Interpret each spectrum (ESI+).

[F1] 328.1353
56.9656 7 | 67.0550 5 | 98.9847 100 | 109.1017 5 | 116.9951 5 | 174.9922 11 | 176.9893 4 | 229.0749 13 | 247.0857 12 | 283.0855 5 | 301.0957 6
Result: Unknown. CE 27.5.

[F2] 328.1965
59.0500 19 "C3H7O+" | 73.0655 100 "C4H9O+" | 85.0290 9 "C4H5O2+" | 86.0971 4 | 98.9846 70 | 117.0915 5 "C6H13O2+" | 120.0811 7 | 131.1066 9 "C7H15O2+" | 148.0757 26 | 149.1172 46 "C7H17O3+" | 166.0864 13 "C9H12NO2+" | 174.9923 8
Result: Composition C13H30NO8+; not identified further. CE 27.5.

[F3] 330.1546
107.0734 5 | 122.0966 9 "C8H12N+" | 150.0914 100 "C9H12NO+" | 168.1021 5 "C9H14NO2+"
Result: Ion C15H24NO7+, likely [M+H]+ of C15H23NO7; structure open. CE 27.5.

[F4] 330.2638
55.0551 38 "C4H7+" | 67.0551 17 "C5H7+" | 69.0707 13 "C5H9+" | 71.0864 9 "C5H11+" | 79.0550 13 "C6H7+" | 81.0706 18 "C6H9+" | 83.0862 30 "C6H11+" | 93.0702 10 "C7H9+" | 95.0861 7 "C7H11+" | 97.1017 60 "C7H13+" | 98.9847 82 | 99.0811 8 "C6H11O+" | 107.0860 20 "C8H11+" | 125.0963 54 "C8H13O+" | 127.0391 9 "C6H7O3+" | 189.1122 100 "C9H17O4+" | 277.2163 54 "C18H29O2+ loss of 2 H2O + NH3" | 295.2272 17 "C18H31O3+ loss of H2O + NH3"
Result: Ion C18H36NO4+, likely [M+NH4]+ of C18H32O4; structure open. CE 27.5.

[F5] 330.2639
55.0552 3 "C4H7+" | 56.0504 3 "C3H6N+" | 60.0453 3 "C2H6NO+" | 67.0551 7 "C5H7+" | 69.0708 2 "C5H9+" | 70.0659 5 "C4H8N+" | 79.0549 3 "C6H7+" | 81.0706 6 "C6H9+" | 91.0549 2 "C7H7+" | 93.0705 4 "C7H9+" | 95.0861 5 "C7H11+" | 96.0814 4 "C6H10N+" | 98.9847 10 | 250.2168 11 "C16H28NO+ loss of C2H8O3" | 276.2323 13 "C18H30NO+ loss of 3 H2O" | 294.2429 24 "C18H32NO2+ loss of 2 H2O" | 312.2534 35 "C18H34NO3+ loss of H2O" | 330.2640 100 "C18H36NO4+ (precursor)"
Result: Ion C18H36NO4+, likely [M+H]+ of C18H35NO4; structure open. CE 27.5.

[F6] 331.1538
91.0548 25 "C7H7+" | 98.9846 30 | 119.0494 18 "C8H7O+" | 129.0700 15 "C10H9+" | 137.0598 79 "C8H9O2+" | 151.0755 100 "C9H11O2+" | 161.0599 17 "C10H9O2+" | 163.0756 23 "C10H11O2+" | 167.0855 17 "C13H11+" | 189.0911 37 "C12H13O2+" | 195.0804 27 "C14H11O+" | 227.1066 34 "C15H15O2+" | 253.0857 17 "C16H13O3+ loss of C3H10O2" | 253.1225 19 "C17H17O2+ loss of C2H6O3" | 255.1019 33 "C16H15O3+ loss of C3H8O2" | 285.1118 21 "C17H17O4+ loss of C2H6O" | 287.1279 61 "C17H19O4+ loss of C2H4O" | 313.1446 20 "C19H21O4+ loss of H2O"
Result: Composition C19H23O5+; not identified further. CE 27.5.

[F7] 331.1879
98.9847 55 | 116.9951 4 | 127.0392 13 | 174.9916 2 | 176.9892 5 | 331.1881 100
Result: No confident match or formula. CE 27.5.

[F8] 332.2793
55.0551 4 "C4H7+" | 60.0453 3 "C2H6NO+" | 67.0550 8 "C5H7+" | 69.0707 3 "C5H9+" | 79.0549 4 "C6H7+" | 81.0706 7 "C6H9+" | 86.0606 3 "C4H8NO+" | 93.0704 5 "C7H9+" | 95.0861 7 "C7H11+" | 98.9847 5 | 107.0860 3 "C8H11+" | 109.1016 3 "C8H13+" | 252.2321 7 "C16H30NO+ loss of C2H8O3" | 270.2428 4 "C16H32NO2+ loss of C2H6O2" | 278.2480 12 "C18H32NO+ loss of 3 H2O" | 296.2585 15 "C18H34NO2+ loss of 2 H2O" | 314.2687 23 "C18H36NO3+ loss of H2O" | 332.2794 100 "C18H38NO4+ (precursor)"
Result: Ion C18H38NO4+, likely [M+H]+ of C18H37NO4; structure open. CE 27.5.

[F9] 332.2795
55.0551 3 "C4H7+" | 60.0453 3 "C2H6NO+" | 67.0551 9 "C5H7+" | 69.0342 3 "C4H5O+" | 70.0658 3 "C4H8N+" | 79.0550 4 "C6H7+" | 81.0706 8 "C6H9+" | 91.0548 3 "C7H7+" | 93.0705 4 "C7H9+" | 95.0860 6 "C7H11+" | 180.0727 3 | 234.2218 4 "C16H28N+ loss of C2H10O4" | 252.0933 8 | 252.2323 7 "C16H30NO+ loss of C2H8O3" | 278.2478 17 "C18H32NO+ loss of 3 H2O" | 296.2583 22 "C18H34NO2+ loss of 2 H2O" | 314.2691 21 "C18H36NO3+ loss of H2O" | 332.2795 100 "C18H38NO4+ (precursor)"
Result: Ion C18H38NO4+, likely [M+H]+ of C18H37NO4; structure open. CE 27.5.

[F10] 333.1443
93.0704 5 "C7H9+" | 95.0736 4 | 96.0813 10 "C6H10N+" | 108.0811 7 "C7H10N+" | 110.0968 18 "C7H12N+" | 120.0810 32 "C8H10N+" | 121.0889 6 | 124.0759 8 "C7H10NO+" | 138.0913 100 "C8H12NO+" | 166.0864 8 "C9H12NO2+" | 224.0785 5 | 287.1386 13 "C16H19N2O3+ loss of CH2O2" | 305.1495 31 "C16H21N2O4+ loss of CO" | 315.1339 4 "C17H19N2O4+ loss of H2O" | 333.1445 22 "C17H21N2O5+ (precursor)"
Result: Ion C17H21N2O5+, likely [M+H]+ of C17H20N2O5; structure open. CE 27.5.

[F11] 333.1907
57.0708 19 "C4H9+" | 67.0551 26 "C5H7+" | 69.0342 47 "C4H5O+" | 81.0343 18 "C5H5O+" | 85.0290 96 "C4H5O2+" | 95.0860 77 "C7H11+" | 97.0290 32 "C5H5O2+" | 109.1015 27 "C8H13+" | 113.0964 99 "C7H13O+" | 127.0390 21 "C6H7O3+" | 127.1118 57 "C8H15O+" | 145.0495 28 "C6H9O4+" | 152.0707 36 | 153.1274 100 "C10H17O+" | 155.1429 20 "C10H19O+" | 171.1379 66 "C10H19O2+" | 287.1388 33 | 315.1336 26
Result: Composition C16H29O7+; not identified further. CE 27.5.

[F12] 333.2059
81.0706 19 "C6H9+" | 93.0704 15 "C7H9+" | 95.0860 25 "C7H11+" | 98.9846 14 | 105.0703 20 "C8H9+" | 107.0860 16 "C8H11+" | 109.1016 18 "C8H13+" | 119.0858 19 "C9H11+" | 121.1013 9 "C9H13+" | 133.1013 19 "C10H13+" | 145.1014 13 "C11H13+" | 147.1169 44 "C11H15+" | 159.1170 12 "C12H15+" | 193.1223 42 "C12H17O2+" | 241.1951 46 "C18H25+ loss of C2H4O4" | 269.1897 12 "C19H25O+ loss of CH2O2 + H2O" | 287.2004 93 "C19H27O2+ loss of CH2O2" | 333.2060 100 "C20H29O4+ (precursor)"
Result: Ion C20H29O4+, likely [M+H]+ of C20H28O4; structure open. Likely class: Prenol lipids. CE 27.5.

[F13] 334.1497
69.0342 10 "C4H5O+" | 70.0659 10 "C4H8N+" | 81.0706 23 "C6H9+" | 85.0291 22 "C4H5O2+" | 86.0969 7 "C5H12N+" | 97.0289 8 "C5H5O2+" | 109.0652 17 "C7H9O+" | 118.0688 9 | 124.0759 12 "C7H10NO+" | 126.0915 40 "C7H12NO+" | 127.0754 20 "C7H11O2+" | 154.0863 54 "C8H12NO2+" | 155.0703 34 "C8H11O3+" | 172.0969 100 "C8H14NO3+" | 287.1031 6 | 317.1134 9 | 317.2104 8 | 334.1495 8 "C14H24NO8+ (precursor)"
Result: Composition C14H24NO8+; not identified further. CE 27.5.

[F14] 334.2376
67.0551 31 "C5H7+" | 69.0707 26 "C5H9+" | 79.0551 16 "C6H7+" | 81.0706 47 "C6H9+" | 93.0706 23 "C7H9+" | 95.0862 36 "C7H11+" | 97.0655 15 "C6H9O+" | 105.0705 59 "C8H9+" | 107.0861 24 "C8H11+" | 109.1014 39 "C8H13+" | 119.0860 21 "C9H11+" | 123.1173 18 "C9H15+" | 131.0858 15 "C10H11+" | 169.1014 20 "C13H13+" | 219.1389 17 "C14H19O2+" | 239.1798 24 "C18H23+ loss of C2H9NO3" | 299.2006 50 "C20H27O2+ loss of H2O + NH3" | 317.2115 100 "C20H29O3+ loss of NH3"
Result: Ion C20H32NO3+, likely [M+NH4]+ of C20H28O3; structure open. CE 27.5.

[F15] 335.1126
79.0549 57 "C6H7+" | 81.0706 27 "C6H9+" | 91.0548 55 "C7H7+" | 93.0704 21 "C7H9+" | 95.0497 18 "C6H7O+" | 105.0703 82 "C8H9+" | 107.0496 19 "C7H7O+" | 107.0861 42 "C8H11+" | 109.0651 18 "C7H9O+" | 129.0701 35 "C10H9+" | 131.0857 31 "C10H11+" | 142.0779 76 "C11H10+•" | 157.1013 98 "C12H13+" | 159.1170 49 "C12H15+" | 185.0962 100 "C13H13O+" | 187.1120 20 "C13H15O+" | 203.1067 75 "C13H15O2+" | 213.0911 75 "C14H13O2+"
Result: Composition C17H19O7+; not identified further. CE 27.5.

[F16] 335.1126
79.0549 37 "C6H7+" | 81.0706 50 "C6H9+" | 91.0548 46 "C7H7+" | 93.0704 45 "C7H9+" | 95.0497 41 "C6H7O+" | 95.0861 37 "C7H11+" | 105.0703 77 "C8H9+" | 107.0859 30 "C8H11+" | 119.0493 31 "C8H7O+" | 119.0860 29 "C9H11+" | 129.0699 29 "C10H9+" | 133.0651 28 "C9H9O+" | 142.0777 54 "C11H10+•" | 157.1013 52 "C12H13+" | 185.0961 100 "C13H13O+" | 203.1068 31 "C13H15O2+" | 213.0910 68 "C14H13O2+" | 231.1015 29 "C14H15O3+"
Result: Composition C17H19O7+; not identified further. CE 27.5.

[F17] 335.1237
69.0707 100 "C5H9+" | 81.0706 7 "C6H9+" | 97.0654 17 "C6H9O+" | 122.0603 9 "C7H8NO+" | 138.0550 6 "C7H8NO2+" | 140.0707 9 "C7H10NO2+" | 150.0551 84 "C8H8NO2+" | 166.0500 32 "C8H8NO3+" | 176.0345 8 "C9H6NO3+" | 200.1070 7 "C13H14NO+" | 202.1229 7 "C13H16NO+" | 218.1176 28 "C13H16NO2+" | 228.1021 18 "C14H14NO2+" | 246.1127 29 "C14H16NO3+ loss of C2H3NO3" | 287.1024 8 "C15H15N2O4+ loss of CH4O2" | 289.1183 11 "C15H17N2O4+ loss of CH2O2" | 317.1135 32 "C16H17N2O5+ loss of H2O" | 335.1238 31 "C16H19N2O6+ (precursor)"
Result: Composition C16H19N2O6+; not identified further. CE 27.5.

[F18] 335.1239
69.0708 6 "C5H9+" | 81.0706 6 "C6H9+" | 93.0704 5 "C7H9+" | 95.0497 5 "C6H7O+" | 95.0861 5 "C7H11+" | 109.1016 6 "C8H13+" | 119.0860 5 "C9H11+" | 136.0758 6 "C8H10NO+" | 155.1066 5 "C9H15O2+" | 162.0550 5 "C9H8NO2+" | 243.1126 7 "C14H15N2O2+ loss of C2H4O4" | 257.0922 14 "C14H13N2O3+ loss of C2H6O3" | 271.1078 19 "C15H15N2O3+ loss of CH2O2 + H2O" | 287.1026 34 "C15H15N2O4+ loss of CH4O2" | 289.1181 13 "C15H17N2O4+ loss of CH2O2" | 299.1028 28 "C16H15N2O4+ loss of 2 H2O" | 317.1133 100 "C16H17N2O5+ loss of H2O" | 335.1235 33 "C16H19N2O6+ (precursor)"
Result: Ion C16H19N2O6+, likely [M+H]+ of C16H18N2O6; structure open. CE 27.5.

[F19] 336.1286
69.0343 9 "C4H5O+" | 70.0659 9 "C4H8N+" | 81.0342 5 "C5H5O+" | 85.0290 23 "C4H5O2+" | 87.0083 4 "C3H3O3+" | 88.0763 100 "C4H10NO+" | 97.0289 6 "C5H5O2+" | 105.0186 5 "C3H5O4+" | 109.0287 5 "C6H5O2+" | 127.0391 10 "C6H7O3+" | 145.0497 4 "C6H9O4+" | 157.0861 4 "C8H13O3+" | 174.0586 6 | 174.1126 11 "C8H16NO3+"
Result: Tentative composition C13H22NO9+. CE 27.5.

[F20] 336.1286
69.0343 9 "C4H5O+" | 70.0659 9 "C4H8N+" | 81.0342 5 "C5H5O+" | 85.0290 23 "C4H5O2+" | 87.0083 4 "C3H3O3+" | 88.0763 100 "C4H10NO+" | 97.0289 6 "C5H5O2+" | 105.0186 5 "C3H5O4+" | 109.0287 5 "C6H5O2+" | 127.0391 10 "C6H7O3+" | 145.0497 4 "C6H9O4+" | 157.0861 4 "C8H13O3+" | 174.0586 6 | 174.1126 11 "C8H16NO3+"
Result: Tentative composition C13H22NO9+. CE 27.5.

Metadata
Species named by the depositors: Causonis japonica
Instrument: Q Exactive
Study: Reference metabolome of Causonis japonica, several tissues, redundant spectra removed
